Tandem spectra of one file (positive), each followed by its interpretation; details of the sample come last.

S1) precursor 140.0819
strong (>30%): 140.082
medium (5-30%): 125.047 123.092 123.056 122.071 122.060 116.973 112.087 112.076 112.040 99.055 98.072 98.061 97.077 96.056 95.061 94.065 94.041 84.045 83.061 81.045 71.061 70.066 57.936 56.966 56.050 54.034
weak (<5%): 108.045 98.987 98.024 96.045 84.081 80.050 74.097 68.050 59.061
Composition C6H10N3O+; not identified further. RT = 185 s.
Peak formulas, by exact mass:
140.082 precursor
123.056 C6H7N2O+ loss of NH3
122.071 C6H8N3+ loss of H2O
112.087 C5H10N3+ loss of CO
99.055 C4H7N2O+ loss of C2H3N
98.072 C4H8N3+ loss of C2H2O
98.061 C5H8NO+ loss of CH2N2
97.077 C5H9N2+ loss of HNCO
96.056 C4H6N3+ loss of C2H4O
96.045 C5H6NO+ loss of CH4N2
95.061 C5H7N2+ loss of CH3NO
94.041 C4H4N3+ loss of C2H6O
84.081 C5H10N+ loss of CN2O
84.045 C4H6NO+ loss of C2H4N2
83.061 C4H7N2+ loss of C2H3NO
81.045 C4H5N2+ loss of C2H5NO
80.050 C5H6N+ loss of CH4N2O
71.061 C3H7N2+ loss of C3H3NO
70.066 C4H8N+ loss of C2H2N2O
68.050 C4H6N+ loss of C2H4N2O
59.061 C2H7N2+ loss of C4H3NO
56.050 C3H6N+ loss of C3H4N2O
54.034 C3H4N+ loss of C3H6N2O

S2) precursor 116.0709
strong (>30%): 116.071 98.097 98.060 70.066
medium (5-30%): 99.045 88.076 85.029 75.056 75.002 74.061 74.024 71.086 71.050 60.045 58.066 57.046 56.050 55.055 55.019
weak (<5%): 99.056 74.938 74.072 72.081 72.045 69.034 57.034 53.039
Composition C5H10NO2+; not identified further. RT = 195 s.
Peak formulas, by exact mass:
116.071 precursor
99.045 C5H7O2+ loss of NH3
98.060 C5H8NO+ loss of H2O
88.076 C4H10NO+ loss of CO
85.029 C4H5O2+ loss of CH5N
74.061 C3H8NO+ loss of C2H2O
74.024 C2H4NO2+ loss of C3H6
72.045 C3H6NO+ loss of C2H4O
71.050 C4H7O+ loss of CH3NO
70.066 C4H8N+ loss of CH2O2
60.045 C2H6NO+ loss of C3H4O
58.066 C3H8N+ loss of C2H2O2
57.034 C3H5O+ loss of C2H5NO
56.050 C3H6N+ loss of C2H4O2
55.055 C4H7+ loss of CH3NO2
55.019 C3H3O+ loss of C2H7NO

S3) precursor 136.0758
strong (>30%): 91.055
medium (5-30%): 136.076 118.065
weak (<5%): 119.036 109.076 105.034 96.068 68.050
Composition C8H10NO+; not identified further. Likely class: Benzene and substituted derivatives. RT = 193 s.
Peak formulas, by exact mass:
136.076 precursor
118.065 C8H8N+ loss of H2O
91.055 C7H7+ loss of CH3NO

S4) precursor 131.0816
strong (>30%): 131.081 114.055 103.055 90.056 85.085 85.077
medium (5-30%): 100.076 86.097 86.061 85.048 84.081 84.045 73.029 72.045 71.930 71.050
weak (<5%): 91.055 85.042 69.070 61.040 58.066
Composition C5H11N2O2+; not identified further. Likely class: Carboxylic acids and derivatives. RT = 191 s.
Peak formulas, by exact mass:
131.081 precursor
114.055 C5H8NO2+ loss of NH3
90.056 C3H8NO2+ loss of C2H3N
86.061 C4H8NO+ loss of CH3NO
85.077 C4H9N2+ loss of CH2O2
84.045 C4H6NO+ loss of CH5NO
73.029 C3H5O2+ loss of C2H6N2
72.045 C3H6NO+ loss of C2H5NO
71.050 C4H7O+ loss of CH4N2O
58.066 C3H8N+ loss of C2H3NO2

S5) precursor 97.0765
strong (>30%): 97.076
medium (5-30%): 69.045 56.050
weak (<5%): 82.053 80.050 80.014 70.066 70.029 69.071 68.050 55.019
Composition C5H9N2+; not identified further. RT = 195 s.
Peak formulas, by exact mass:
97.076 precursor
80.050 C5H6N+ loss of NH3
70.066 C4H8N+ loss of HCN
69.045 C3H5N2+ loss of C2H4
68.050 C4H6N+ loss of CH3N
56.050 C3H6N+ loss of C2H3N

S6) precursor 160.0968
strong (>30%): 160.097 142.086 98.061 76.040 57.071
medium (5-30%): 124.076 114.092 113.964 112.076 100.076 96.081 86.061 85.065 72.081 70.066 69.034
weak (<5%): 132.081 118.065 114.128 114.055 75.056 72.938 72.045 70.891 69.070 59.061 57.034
C7H14NO3+; most likely C7H13NO3 as [M+H]+. No structure assigned. RT = 191 s.
Peak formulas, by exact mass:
160.097 precursor
142.086 C7H12NO2+ loss of H2O
124.076 C7H10NO+ loss of 2 H2O
114.092 C6H12NO+ loss of CH2O2
112.076 C6H10NO+ loss of CH4O2
100.076 C5H10NO+ loss of C2H4O2
98.061 C5H8NO+ loss of C2H6O2
96.081 C6H10N+ loss of CH2O2 + H2O
86.061 C4H8NO+ loss of C3H6O2
85.065 C5H9O+ loss of C2H5NO2
76.040 C2H6NO2+ loss of C5H8O
72.081 C4H10N+ loss of C3H4O3
70.066 C4H8N+ loss of C3H6O3
69.034 C4H5O+ loss of C3H9NO2
57.071 C4H9+

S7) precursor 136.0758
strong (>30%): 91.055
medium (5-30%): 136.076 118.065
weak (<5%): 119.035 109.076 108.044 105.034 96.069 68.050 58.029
Composition C8H10NO+; not identified further. Likely class: Benzene and substituted derivatives. RT = 182 s.
Peak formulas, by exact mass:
136.076 precursor
118.065 C8H8N+ loss of H2O
91.055 C7H7+ loss of CH3NO

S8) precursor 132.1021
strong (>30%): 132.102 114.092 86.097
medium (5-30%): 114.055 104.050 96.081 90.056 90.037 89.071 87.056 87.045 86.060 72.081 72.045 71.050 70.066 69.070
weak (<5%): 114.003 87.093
C6H14NO2+; most likely C6H13NO2 as [M+H]+. No structure assigned. Likely class: Carboxylic acids and derivatives. RT = 195 s.
Peak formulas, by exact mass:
132.102 precursor
114.092 C6H12NO+ loss of H2O
96.081 C6H10N+ loss of 2 H2O
90.056 C3H8NO2+ loss of C3H6
87.045 C4H7O2+ loss of C2H7N
86.097 C5H12N+ loss of CH2O2
86.060 C4H8NO+ loss of C2H6O
72.081 C4H10N+ loss of C2H4O2
72.045 C3H6NO+ loss of C3H8O
71.050 C4H7O+ loss of C2H7NO
70.066 C4H8N+ loss of C2H6O2
69.070 C5H9+ loss of CH5NO2

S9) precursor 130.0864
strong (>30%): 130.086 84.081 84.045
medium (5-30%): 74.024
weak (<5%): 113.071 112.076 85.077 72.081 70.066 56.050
Composition C6H12NO2+; not identified further. Likely class: Carboxylic acids and derivatives. RT = 190 s.
Peak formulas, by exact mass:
130.086 precursor
84.081 C5H10N+ loss of CH2O2
84.045 C4H6NO+ loss of C2H6O
74.024 C2H4NO2+ loss of C4H8
72.081 C4H10N+ loss of C2H2O2

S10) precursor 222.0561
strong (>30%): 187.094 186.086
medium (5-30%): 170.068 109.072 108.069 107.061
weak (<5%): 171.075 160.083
Unknown. RT = 184 s

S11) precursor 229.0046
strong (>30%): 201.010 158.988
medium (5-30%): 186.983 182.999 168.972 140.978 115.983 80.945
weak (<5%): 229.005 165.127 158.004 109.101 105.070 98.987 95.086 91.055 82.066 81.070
Unassigned. RT = 187 s

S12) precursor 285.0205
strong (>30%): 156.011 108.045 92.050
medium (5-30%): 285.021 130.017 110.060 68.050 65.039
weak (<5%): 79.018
Level 2: Sulfachloropyridazine | C10H9ClN4O2S | [M+H]+ | c1cc(S(=O)(=O)Nc2ccc(Cl)nn2)ccc1N No standard was run, so an isomer is possible. Belongs to Benzenoids > Benzene and substituted derivatives. RT = 192 s.
Peak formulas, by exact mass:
285.021 precursor
156.011 C6H6NO2S+
130.017 C4H5ClN3+
110.060 C6H8NO+
108.045 C6H6NO+
92.050 C6H6N+
79.018 C5H3O+
68.050 C4H6N+
65.039 C5H5+

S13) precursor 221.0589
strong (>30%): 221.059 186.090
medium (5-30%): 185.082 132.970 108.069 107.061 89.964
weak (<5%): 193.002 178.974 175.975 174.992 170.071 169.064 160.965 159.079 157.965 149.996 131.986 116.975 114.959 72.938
C10H10ClN4+; most likely C10H9ClN4 as [M+H]+. No structure assigned. RT = 192 s.
Structure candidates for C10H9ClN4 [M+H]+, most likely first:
4-N-(6-chloropyridazin-3-yl)benzene-1,4-diamine, Nc1ccc(Nc2ccc(Cl)nn2)cc1: 0.28
4-N-(5-chloropyrimidin-2-yl)benzene-1,4-diamine, Nc1ccc(Nc2ncc(Cl)cn2)cc1: 0.04
Nc1ccc(Nc2nccc(Cl)n2)cc1 (in silico): 0.03
other: 0.65
Peak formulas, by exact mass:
221.059 precursor
186.090 C10H10N4+•
185.082 C10H9N4+ loss of HCl
108.069 C6H8N2+•
107.061 C6H7N2+

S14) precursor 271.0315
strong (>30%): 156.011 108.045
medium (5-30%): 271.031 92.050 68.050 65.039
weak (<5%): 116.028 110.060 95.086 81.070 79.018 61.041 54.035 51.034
[M+H]+, C9H10N4O2S2, Cc1nnc(NS(=O)(=O)c2ccc(N)cc2)s1, sulfamethizole [level 2]. Compound class: Benzenoids > Benzene and substituted derivatives. RT = 191 s.
Peak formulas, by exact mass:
271.031 precursor
156.011 C6H6NO2S+
116.028 C3H6N3S+
110.060 C6H8NO+
108.045 C6H6NO+
92.050 C6H6N+
68.050 C4H6N+
65.039 C5H5+

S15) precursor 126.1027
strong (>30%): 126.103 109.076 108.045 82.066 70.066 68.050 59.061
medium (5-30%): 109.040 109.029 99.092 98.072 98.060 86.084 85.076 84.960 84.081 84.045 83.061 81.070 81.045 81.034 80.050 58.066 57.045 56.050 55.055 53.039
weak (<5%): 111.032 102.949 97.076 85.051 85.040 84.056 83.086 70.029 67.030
Composition C6H12N3+; not identified further. RT = 185 s.
Peak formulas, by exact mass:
126.103 precursor
109.076 C6H9N2+ loss of NH3
99.092 C5H11N2+ loss of HCN
98.072 C4H8N3+ loss of C2H4
97.076 C5H9N2+ loss of CH3N
85.076 C4H9N2+ loss of C2H3N
84.081 C5H10N+ loss of CH2N2
84.056 C3H6N3+ loss of C3H6
83.061 C4H7N2+ loss of C2H5N
82.066 C5H8N+ loss of CH4N2
81.045 C4H5N2+ loss of C2H7N
80.050 C5H6N+ loss of CH6N2
70.066 C4H8N+ loss of C2H4N2
68.050 C4H6N+ loss of C2H6N2
59.061 C2H7N2+ loss of C4H5N
58.066 C3H8N+ loss of C3H4N2
57.045 C2H5N2+ loss of C4H7N
56.050 C3H6N+ loss of C3H6N2
55.055 C4H7+ loss of C2H5N3
53.039 C4H5+ loss of C2H7N3

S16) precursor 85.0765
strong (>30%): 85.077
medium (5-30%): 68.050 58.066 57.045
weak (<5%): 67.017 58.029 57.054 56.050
Composition C4H9N2+; not identified further. RT = 191 s.
Peak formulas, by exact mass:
85.077 precursor
68.050 C4H6N+ loss of NH3
58.066 C3H8N+ loss of HCN
57.045 C2H5N2+ loss of C2H4
56.050 C3H6N+ loss of CH3N

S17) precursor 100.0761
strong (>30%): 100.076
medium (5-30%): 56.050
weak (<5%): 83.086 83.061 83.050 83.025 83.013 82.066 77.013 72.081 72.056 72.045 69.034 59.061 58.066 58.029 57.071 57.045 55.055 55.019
Composition C5H10NO+; not identified further. RT = 186 s.
Peak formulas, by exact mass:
100.076 precursor
83.050 C5H7O+ loss of NH3
82.066 C5H8N+ loss of H2O
72.081 C4H10N+ loss of CO
72.045 C3H6NO+ loss of C2H4
69.034 C4H5O+ loss of CH5N
58.066 C3H8N+ loss of C2H2O
58.029 C2H4NO+ loss of C3H6
57.071 C4H9+ loss of HNCO
56.050 C3H6N+ loss of C2H4O
55.055 C4H7+ loss of CH3NO
55.019 C3H3O+ loss of C2H7N

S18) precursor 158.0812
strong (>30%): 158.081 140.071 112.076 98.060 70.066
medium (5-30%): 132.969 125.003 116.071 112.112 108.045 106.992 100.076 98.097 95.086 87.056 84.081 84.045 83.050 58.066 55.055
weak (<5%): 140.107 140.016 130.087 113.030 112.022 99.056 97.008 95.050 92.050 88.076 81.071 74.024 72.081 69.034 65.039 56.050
Composition C7H12NO3+; not identified further. RT = 186 s.
Peak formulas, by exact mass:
158.081 precursor
140.071 C7H10NO2+ loss of H2O
116.071 C5H10NO2+ loss of C2H2O
112.076 C6H10NO+ loss of CH2O2
108.045 C6H6NO+ loss of CH6O2
100.076 C5H10NO+ loss of C2H2O2
98.060 C5H8NO+ loss of C2H4O2
84.081 C5H10N+ loss of C2H2O3
84.045 C4H6NO+ loss of C3H6O2
83.050 C5H7O+ loss of C2H5NO2
70.066 C4H8N+ loss of C3H4O3
58.066 C3H8N+
55.055 C4H7+

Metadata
MS platform: Q Exactive Plus
Sample: material: carnitine standard; run type: standard; method: positive mode, Q Exactive Plus
Project: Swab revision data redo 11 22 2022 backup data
